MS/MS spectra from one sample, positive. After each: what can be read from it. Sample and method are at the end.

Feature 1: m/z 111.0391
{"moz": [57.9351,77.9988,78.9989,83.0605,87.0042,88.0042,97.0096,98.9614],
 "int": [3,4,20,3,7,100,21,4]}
Unknown. tR 6.1 min.

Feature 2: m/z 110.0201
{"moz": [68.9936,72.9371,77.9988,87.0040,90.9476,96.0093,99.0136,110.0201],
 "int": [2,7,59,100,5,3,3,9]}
Not annotated. tR 5.8 min.

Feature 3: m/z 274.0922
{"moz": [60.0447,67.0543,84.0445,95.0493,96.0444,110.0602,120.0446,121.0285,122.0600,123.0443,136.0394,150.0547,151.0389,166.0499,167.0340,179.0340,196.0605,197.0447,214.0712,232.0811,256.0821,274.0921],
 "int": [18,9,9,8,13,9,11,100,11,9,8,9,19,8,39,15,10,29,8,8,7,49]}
Composition C11H16NO7+; not identified further. Confidence 1.00. tR 6.5 min.
Assigned peaks: 60.0447 C2H6NO+; 67.0543 C5H7+; 84.0445 C4H6NO+; 95.0493 C6H7O+; 96.0444 C5H6NO+; 110.0602 C6H8NO+; 120.0446 C7H6NO+; 121.0285 C7H5O2+; 122.0600 C7H8NO+; 123.0443 C7H7O2+; 136.0394 C7H6NO2+; 150.0547 C8H8NO2+; 151.0389 C8H7O3+; 166.0499 C8H8NO3+; 167.0340 C8H7O4+; 179.0340 C9H7O4+ loss of C2H9NO3; 196.0605 C9H10NO4+ loss of C2H6O3; 197.0447 C9H9O5+ loss of C2H7NO2; 214.0712 C9H12NO5+ loss of C2H4O2; 232.0811 C9H14NO6+ loss of C2H2O; 256.0821 C11H14NO6+ loss of H2O; 274.0921 precursor

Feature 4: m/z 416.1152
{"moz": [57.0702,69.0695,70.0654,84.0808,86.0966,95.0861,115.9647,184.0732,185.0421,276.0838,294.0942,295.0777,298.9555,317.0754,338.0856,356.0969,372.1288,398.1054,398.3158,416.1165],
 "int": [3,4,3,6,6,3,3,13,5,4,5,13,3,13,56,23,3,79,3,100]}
Ion C15H23NNaO11+, likely [M+Na]+ of C15H23NO11; structure open. Confidence 0.92. tR 5.8 min.
Possible structures for C15H23NO11 [M+Na]+ (probability): CC(=O)NC1C(O)CC(O)(C(=O)O)OC1C(O)C(COC(C)=O)OC(C)=O: 0.08; CC(=O)NC1C(O)CC(O)(C(=O)O)OC1C(OC(C)=O)C(O)COC(C)=O: 0.08; not listed: 0.84
Assigned peaks: 57.0702 C4H9+; 69.0695 C5H9+; 84.0808 C5H10N+; 86.0966 C5H12N+; 95.0861 C7H11+; 184.0732 C10H11NNaO+; 185.0421 C6H10NaO5+; 276.0838 C12H15NNaO5+; 294.0942 C12H17NNaO6+; 317.0754 C12H15NO9+•; 338.0856 C13H17NNaO8+ loss of C2H6O3; 356.0969 C15H18NO9+ loss of H5NaO2; 398.1054 C15H21NNaO10+ loss of H2O; 416.1165 precursor

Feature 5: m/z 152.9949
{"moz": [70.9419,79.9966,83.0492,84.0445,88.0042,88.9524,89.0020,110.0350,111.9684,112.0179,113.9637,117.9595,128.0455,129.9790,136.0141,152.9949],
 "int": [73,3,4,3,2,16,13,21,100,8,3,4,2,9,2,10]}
Unknown. tR 6.0 min.

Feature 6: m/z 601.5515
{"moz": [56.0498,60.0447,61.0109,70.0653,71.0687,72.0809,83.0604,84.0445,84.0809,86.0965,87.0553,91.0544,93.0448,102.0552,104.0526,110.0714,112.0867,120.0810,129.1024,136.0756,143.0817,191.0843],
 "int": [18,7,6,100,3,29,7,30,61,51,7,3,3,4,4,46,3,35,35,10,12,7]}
No annotation. tR 6.0 min.

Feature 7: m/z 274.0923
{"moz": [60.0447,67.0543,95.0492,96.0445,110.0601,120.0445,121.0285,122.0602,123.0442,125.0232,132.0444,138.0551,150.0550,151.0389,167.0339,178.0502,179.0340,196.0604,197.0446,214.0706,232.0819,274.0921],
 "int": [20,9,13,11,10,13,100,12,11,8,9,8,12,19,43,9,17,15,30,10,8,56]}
Composition C11H16NO7+; not identified further. Confidence 1.00. tR 5.8 min.
Assigned peaks: 60.0447 C2H6NO+; 67.0543 C5H7+; 95.0492 C6H7O+; 96.0445 C5H6NO+; 110.0601 C6H8NO+; 120.0445 C7H6NO+; 121.0285 C7H5O2+; 122.0602 C7H8NO+; 123.0442 C7H7O2+; 125.0232 C6H5O3+; 132.0444 C8H6NO+; 138.0551 C7H8NO2+; 150.0550 C8H8NO2+; 151.0389 C8H7O3+; 167.0339 C8H7O4+; 178.0502 C9H8NO3+ loss of C2H8O4; 179.0340 C9H7O4+ loss of C2H9NO3; 196.0604 C9H10NO4+ loss of C2H6O3; 197.0446 C9H9O5+ loss of C2H7NO2; 214.0706 C9H12NO5+ loss of C2H4O2; 232.0819 C9H14NO6+ loss of C2H2O; 274.0921 precursor

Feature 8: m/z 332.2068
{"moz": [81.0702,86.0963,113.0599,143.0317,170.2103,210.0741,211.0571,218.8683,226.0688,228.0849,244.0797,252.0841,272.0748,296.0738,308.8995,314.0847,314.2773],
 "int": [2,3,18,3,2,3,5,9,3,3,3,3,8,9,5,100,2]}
No confident match or formula. tR 6.5 min.

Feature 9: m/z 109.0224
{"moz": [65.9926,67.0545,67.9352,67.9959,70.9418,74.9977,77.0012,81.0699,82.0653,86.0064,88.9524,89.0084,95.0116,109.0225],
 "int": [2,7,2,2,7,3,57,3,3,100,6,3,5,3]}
Not annotated. tR 6.3 min.

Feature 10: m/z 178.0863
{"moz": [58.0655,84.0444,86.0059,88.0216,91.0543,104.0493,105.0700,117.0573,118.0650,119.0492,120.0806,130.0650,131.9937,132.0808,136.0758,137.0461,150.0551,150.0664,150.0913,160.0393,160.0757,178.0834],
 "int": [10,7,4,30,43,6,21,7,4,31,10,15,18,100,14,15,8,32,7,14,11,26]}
Composition C10H12NO2+; not identified further. Confidence 0.99. tR 5.9 min.
Assigned peaks: 58.0655 C3H8N+; 84.0444 C4H6NO+ loss of C6H6O; 91.0543 C7H7+ loss of C3H5NO2; 104.0493 C7H6N+ loss of C3H6O2; 105.0700 C8H9+ loss of C2H3NO2; 119.0492 C8H7O+ loss of C2H5NO; 120.0806 C8H10N+ loss of C2H2O2; 130.0650 C9H8N+ loss of CH4O2; 132.0808 C9H10N+ loss of CH2O2; 136.0758 C8H10NO+ loss of C2H2O; 150.0551 C8H8NO2+ loss of C2H4; 150.0913 C9H12NO+ loss of CO; 160.0757 C10H10NO+ loss of H2O

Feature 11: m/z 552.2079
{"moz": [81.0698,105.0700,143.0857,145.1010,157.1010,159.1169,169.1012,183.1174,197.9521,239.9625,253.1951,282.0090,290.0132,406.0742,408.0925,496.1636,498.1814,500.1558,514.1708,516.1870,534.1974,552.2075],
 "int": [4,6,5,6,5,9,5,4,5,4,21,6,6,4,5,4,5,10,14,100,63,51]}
Precursor ion composition C26H34NO12+; no structure assigned. tR 5.9 min.
Assigned peaks: 105.0700 C8H9+; 143.0857 C11H11+; 145.1010 C11H13+; 157.1010 C12H13+; 159.1169 C12H15+; 169.1012 C13H13+; 197.9521 C2NO10+; 239.9625 C4H2NO11+; 253.1951 C19H25+; 282.0090 C7H8NO11+; 408.0925 C18H18NO10+; 500.1558 C25H26NO10+ loss of CH8O2; 516.1870 C26H30NO10+ loss of 2 H2O; 534.1974 C26H32NO11+ loss of H2O; 552.2075 precursor

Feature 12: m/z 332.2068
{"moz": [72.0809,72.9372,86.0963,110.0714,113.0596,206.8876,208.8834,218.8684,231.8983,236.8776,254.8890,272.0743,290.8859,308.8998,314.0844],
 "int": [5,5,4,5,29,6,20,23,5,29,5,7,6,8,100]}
No confident match or formula. tR 6.3 min.

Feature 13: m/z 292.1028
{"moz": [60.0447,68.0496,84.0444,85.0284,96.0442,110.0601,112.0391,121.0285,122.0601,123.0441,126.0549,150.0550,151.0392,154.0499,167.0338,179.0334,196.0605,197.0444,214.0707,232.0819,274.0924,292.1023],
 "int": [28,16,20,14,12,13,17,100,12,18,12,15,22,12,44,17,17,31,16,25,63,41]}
Composition C11H18NO8+; not identified further. Class: Organooxygen compounds. Confidence 1.00. tR 5.8 min.
Assigned peaks: 60.0447 C2H6NO+; 68.0496 C4H6N+; 84.0444 C4H6NO+; 85.0284 C4H5O2+; 96.0442 C5H6NO+; 110.0601 C6H8NO+; 112.0391 C5H6NO2+; 121.0285 C7H5O2+; 122.0601 C7H8NO+; 123.0441 C7H7O2+; 126.0549 C6H8NO2+; 150.0550 C8H8NO2+; 151.0392 C8H7O3+; 154.0499 C7H8NO3+; 167.0338 C8H7O4+; 179.0334 C9H7O4+; 196.0605 C9H10NO4+ loss of C2H8O4; 197.0444 C9H9O5+ loss of C2H9NO3; 214.0707 C9H12NO5+ loss of C2H6O3; 232.0819 C9H14NO6+ loss of C2H4O2; 274.0924 C11H16NO7+ loss of H2O; 292.1023 precursor

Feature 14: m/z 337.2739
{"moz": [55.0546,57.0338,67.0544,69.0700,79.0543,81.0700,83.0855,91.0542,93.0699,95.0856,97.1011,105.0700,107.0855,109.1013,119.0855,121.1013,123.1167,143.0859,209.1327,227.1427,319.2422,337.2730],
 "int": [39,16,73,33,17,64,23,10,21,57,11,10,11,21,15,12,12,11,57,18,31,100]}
Composition C21H37O3+; not identified further. Confidence 0.92. tR 5.8 min.
Assigned peaks: 55.0546 C4H7+; 57.0338 C3H5O+; 67.0544 C5H7+; 69.0700 C5H9+; 79.0543 C6H7+; 81.0700 C6H9+; 83.0855 C6H11+; 91.0542 C7H7+; 93.0699 C7H9+; 95.0856 C7H11+; 97.1011 C7H13+; 105.0700 C8H9+; 107.0855 C8H11+; 109.1013 C8H13+; 119.0855 C9H11+; 121.1013 C9H13+; 123.1167 C9H15+; 143.0859 C11H11+; 337.2730 precursor

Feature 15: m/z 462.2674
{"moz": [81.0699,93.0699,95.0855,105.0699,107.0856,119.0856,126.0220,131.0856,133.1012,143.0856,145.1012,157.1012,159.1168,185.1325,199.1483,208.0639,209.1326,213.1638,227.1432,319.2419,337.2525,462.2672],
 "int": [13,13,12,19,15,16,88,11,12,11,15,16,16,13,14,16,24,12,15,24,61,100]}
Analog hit: Taurocholic acid | CC(CCC(=O)NCCS(=O)(=O)O)C1CCC2C3C(O)CC4CC(O)CCC4(C)C3CC(O)C12C | [M+H-2H2O]+ | delta -18.0106 | -H2O. That gives C26H40NO4S+. The scaffold is a hypothesis. tR 5.8 min.
Assigned peaks: 81.0699 C6H9+; 93.0699 C7H9+; 95.0855 C7H11+; 105.0699 C8H9+; 107.0856 C8H11+; 119.0856 C9H11+; 126.0220 C2H8NO3S+; 131.0856 C10H11+; 133.1012 C10H13+; 143.0856 C11H11+; 145.1012 C11H13+; 157.1012 C12H13+; 159.1168 C12H15+; 185.1325 C14H17+; 199.1483 C15H19+; 208.0639 C7H14NO4S+; 209.1326 C16H17+; 213.1638 C16H21+; 319.2419 C24H31+; 337.2525 C24H33O+; 462.2672 precursor

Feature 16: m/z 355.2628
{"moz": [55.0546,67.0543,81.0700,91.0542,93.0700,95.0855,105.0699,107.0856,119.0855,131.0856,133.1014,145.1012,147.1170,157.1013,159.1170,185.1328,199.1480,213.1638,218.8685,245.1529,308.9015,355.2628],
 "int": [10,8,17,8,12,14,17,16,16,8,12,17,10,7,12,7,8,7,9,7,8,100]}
Composition C24H35O2+; not identified further. Confidence 1.00. tR 6.4 min.
Assigned peaks: 55.0546 C4H7+; 67.0543 C5H7+; 81.0700 C6H9+; 91.0542 C7H7+; 93.0700 C7H9+; 95.0855 C7H11+; 105.0699 C8H9+; 107.0856 C8H11+; 119.0855 C9H11+; 131.0856 C10H11+; 133.1014 C10H13+; 145.1012 C11H13+; 147.1170 C11H15+; 157.1013 C12H13+; 159.1170 C12H15+; 185.1328 C14H17+; 199.1480 C15H19+; 213.1638 C16H21+; 245.1529 C16H21O2+; 355.2628 precursor

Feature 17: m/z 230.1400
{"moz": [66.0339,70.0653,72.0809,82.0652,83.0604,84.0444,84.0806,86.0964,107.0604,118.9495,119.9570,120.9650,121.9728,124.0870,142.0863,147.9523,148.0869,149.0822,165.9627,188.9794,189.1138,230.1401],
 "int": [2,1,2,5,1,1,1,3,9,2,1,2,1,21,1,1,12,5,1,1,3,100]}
Composition C12H16N5+; not identified further. Class: Diazines. Confidence 0.91. tR 5.7 min.
Assigned peaks: 66.0339 C4H4N+; 70.0653 C4H8N+; 72.0809 C4H10N+; 82.0652 C5H8N+; 86.0964 C5H12N+; 107.0604 C6H7N2+; 124.0870 C6H10N3+; 148.0869 C8H10N3+ loss of C4H6N2; 149.0822 C7H9N4+ loss of C5H7N; 189.1138 C10H13N4+ loss of C2H3N; 230.1401 precursor

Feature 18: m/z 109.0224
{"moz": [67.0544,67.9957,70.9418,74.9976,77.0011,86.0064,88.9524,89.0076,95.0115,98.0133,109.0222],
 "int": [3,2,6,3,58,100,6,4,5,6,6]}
No confident match or formula. tR 6.1 min.

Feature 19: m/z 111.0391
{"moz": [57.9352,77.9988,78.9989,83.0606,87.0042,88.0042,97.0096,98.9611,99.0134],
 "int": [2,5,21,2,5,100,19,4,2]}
Not annotated. tR 5.9 min.

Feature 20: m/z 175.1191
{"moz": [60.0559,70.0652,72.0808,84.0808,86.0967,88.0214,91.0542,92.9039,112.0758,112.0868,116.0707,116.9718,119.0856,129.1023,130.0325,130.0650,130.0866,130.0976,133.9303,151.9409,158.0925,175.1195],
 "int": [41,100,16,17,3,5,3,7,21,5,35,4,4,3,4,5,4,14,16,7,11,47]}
Ion C6H15N4O2+, likely [M+H]+ of C6H14N4O2; structure open. Class: Carboxylic acids and derivatives. Confidence 0.87. tR 5.8 min.
Possible structures for C6H14N4O2 [M+H]+ (probability): Arginine, NC(N)=NCCCC(N)C(=O)O: 0.40; not listed: 0.60
Assigned peaks: 70.0652 C4H8N+; 72.0808 C4H10N+; 84.0808 C5H10N+ loss of CH5N3O2; 112.0868 C5H10N3+ loss of CH5NO2; 116.0707 C5H10NO2+ loss of CH5N3; 130.0976 C5H12N3O+ loss of CH3NO; 158.0925 C6H12N3O2+ loss of NH3; 175.1195 precursor

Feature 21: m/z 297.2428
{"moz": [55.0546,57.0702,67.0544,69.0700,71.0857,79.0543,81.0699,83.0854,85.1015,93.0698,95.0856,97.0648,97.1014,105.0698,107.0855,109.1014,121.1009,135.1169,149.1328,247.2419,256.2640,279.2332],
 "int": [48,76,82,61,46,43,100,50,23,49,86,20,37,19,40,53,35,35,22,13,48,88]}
FA 18:2;O, C18H32O3, [M+H]+ (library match). The places of the oxygens and of any double bond are not determined. tR 5.8 min.
Assigned peaks: 55.0546 C4H7+; 57.0702 C4H9+; 67.0544 C5H7+; 69.0700 C5H9+; 71.0857 C5H11+; 79.0543 C6H7+; 81.0699 C6H9+; 83.0854 C6H11+; 85.1015 C6H13+; 93.0698 C7H9+; 95.0856 C7H11+; 97.0648 C6H9O+; 97.1014 C7H13+; 105.0698 C8H9+; 107.0855 C8H11+; 109.1014 C8H13+; 121.1009 C9H13+; 135.1169 C10H15+; 149.1328 C11H17+

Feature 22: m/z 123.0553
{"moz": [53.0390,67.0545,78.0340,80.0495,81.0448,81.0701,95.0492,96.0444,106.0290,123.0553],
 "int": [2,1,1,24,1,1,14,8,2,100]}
Level 3: C6H6N2O | [M+H]+ | Nicotinamide or isomer | N=C(O)c1cccnc1. tR 5.7 min.
Assigned peaks: 53.0390 C4H5+ loss of C2H2N2O; 78.0340 C5H4N+ loss of CH3NO; 80.0495 C5H6N+ loss of HNCO; 96.0444 C5H6NO+ loss of HCN; 106.0290 C6H4NO+ loss of NH3; 123.0553 precursor

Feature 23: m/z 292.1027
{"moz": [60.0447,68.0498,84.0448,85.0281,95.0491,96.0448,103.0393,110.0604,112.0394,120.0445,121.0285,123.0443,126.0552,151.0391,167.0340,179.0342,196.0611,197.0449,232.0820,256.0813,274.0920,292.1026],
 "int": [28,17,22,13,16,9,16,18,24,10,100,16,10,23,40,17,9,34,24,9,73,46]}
Composition C11H18NO8+; not identified further. Class: Organooxygen compounds. Confidence 1.00. tR 6.4 min.
Assigned peaks: 60.0447 C2H6NO+; 68.0498 C4H6N+; 84.0448 C4H6NO+; 85.0281 C4H5O2+; 95.0491 C6H7O+; 96.0448 C5H6NO+; 103.0393 C4H7O3+; 110.0604 C6H8NO+; 112.0394 C5H6NO2+; 120.0445 C7H6NO+; 121.0285 C7H5O2+; 123.0443 C7H7O2+; 126.0552 C6H8NO2+; 151.0391 C8H7O3+; 167.0340 C8H7O4+; 179.0342 C9H7O4+; 196.0611 C9H10NO4+ loss of C2H8O4; 197.0449 C9H9O5+ loss of C2H9NO3; 232.0820 C9H14NO6+ loss of C2H4O2; 256.0813 C11H14NO6+ loss of 2 H2O; 274.0920 C11H16NO7+ loss of H2O; 292.1026 precursor

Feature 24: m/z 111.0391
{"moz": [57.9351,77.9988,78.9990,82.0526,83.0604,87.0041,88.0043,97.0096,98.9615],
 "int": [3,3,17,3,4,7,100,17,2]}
No confident match or formula. tR 6.3 min.

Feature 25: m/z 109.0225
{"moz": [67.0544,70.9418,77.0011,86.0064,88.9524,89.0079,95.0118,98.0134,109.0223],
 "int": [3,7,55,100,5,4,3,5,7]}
No confident match or formula. tR 5.9 min.

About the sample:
Sample origin: Mus musculus
Acquired on: Q Exactive
Sample: health: healthy; time: 89 days post infection; distance from anus: 15 cm; treatment: uninfected control; setting: ileum; method: C8 reverse phase, positive mode, Q Exactive ddMS2; material: small intestine tissue
Title: Mice GIMap Small-Intestine Positive
MassIVE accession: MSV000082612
